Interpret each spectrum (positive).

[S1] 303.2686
MAIN PEAKS [> 20 %] | 303.2677 [C21H35O+ precursor],81.0331 [C5H5O+],81.0700 [C6H9+],133.1010 [C10H13+ loss of C11H22O],121.1010 [C9H13+ loss of C12H22O]
OTHER PEAKS [≤ 20 %] | 83.0840,285.2557 [C21H33+ loss of H2O],135.1154,95.0851 [C7H11+],97.1004 [C7H13+],173.1299,93.0688 [C7H9+],109.1028,119.0843,131.0840,177.1284,159.1189,145.0939,91.0533 [C7H7+],137.0968 [C9H13O+ loss of C12H22],123.0787,137.1305
The ion is C21H35O+. (p = 1.00). Retention 7.3 min.

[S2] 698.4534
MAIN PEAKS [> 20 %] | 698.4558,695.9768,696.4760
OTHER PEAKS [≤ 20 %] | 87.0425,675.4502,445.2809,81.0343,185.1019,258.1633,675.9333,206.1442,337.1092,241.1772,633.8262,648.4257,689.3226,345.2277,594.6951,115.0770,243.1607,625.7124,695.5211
No confident match or formula. Retention 8.4 min.

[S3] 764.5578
MAIN PEAKS [> 20 %] | 184.0733 [C5H15NO4P+],117.0902 [C6H13O2+],175.1328 [C9H19O3+],233.1743 [C12H25O4+],761.5855
OTHER PEAKS [≤ 20 %] | 760.5785,262.1966,108.0841,185.0755,291.2171,204.1551,762.5937,137.1071,124.9988 [C2H6O4P+],87.0452,99.0801 [C6H11O+],764.5533 [C44H79NO7P+ precursor],349.2593,157.1250,115.0761 [C6H11O2+],135.1019 [C6H15O3+],166.1262
ether phosphatidylcholine; PC O-36:6; C44H78NO7P; [M+H]+. Only the total of carbons and double bonds is known. Retention 8.6 min.

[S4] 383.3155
MAIN PEAKS [> 20 %] | 305.2850 [C21H37O+ loss of C2H6O3],287.2728 [C21H35+ loss of C2H8O4],121.0993,81.0698 [C6H9+],95.0853 [C7H11+],205.1958 [C15H25+ loss of C8H18O4],347.3006,288.2790,135.1188,147.1157 [C11H15+],107.0848 [C8H11+],79.0546 [C6H7+],111.1190,109.1016 [C8H13+],93.0705 [C7H9+],123.1161 [C9H15+],122.1051,97.1028
OTHER PEAKS [≤ 20 %] | 83.0868,119.0840,137.1306,175.1473 [C13H19+]
Likely formula C23H42O4 ([M+H]+, ion C23H43O4+). Likely class: Fatty Acyls. (p = 0.92). Retention 7.2 min.
Structure candidates for C23H42O4 [M+H]+, most likely first: 0.37 2,4-dihydroxyhenicosa-12,15-dienyl acetate, CCCCCC=CCC=CCCCCCCCC(O)CC(O)COC(C)=O; 0.63 none of these

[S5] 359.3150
MAIN PEAKS [> 20 %] | 95.0849 [C7H11+],109.1003 [C8H13+],163.0760,81.0690 [C6H9+],281.2843 [C19H37O+ loss of C2H6O3],263.2727 [C19H35+ loss of C2H8O4],83.0853 [C6H11+],323.2939 [C21H39O2+ loss of 2 H2O],111.1177,341.3069,123.1163 [C9H15+],137.1314 [C10H17+],97.1008 [C7H13+]
OTHER PEAKS [≤ 20 %] | 105.0324,193.1959 [C14H25+ loss of C7H18O4],299.2930 [C19H39O2+ loss of C2H4O2],324.2934,167.1749,151.1489,164.0732,153.1638 [C11H21+],282.2887
The ion is C21H43O4+. (p = 1.00). Retention 7.5 min.

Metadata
Organism or sample type: Homo sapiens
Mass spectrometer: maXis
Study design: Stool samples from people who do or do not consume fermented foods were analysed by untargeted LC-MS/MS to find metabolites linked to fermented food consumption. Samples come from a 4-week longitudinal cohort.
Material: feces
Study: Danone fermentation study
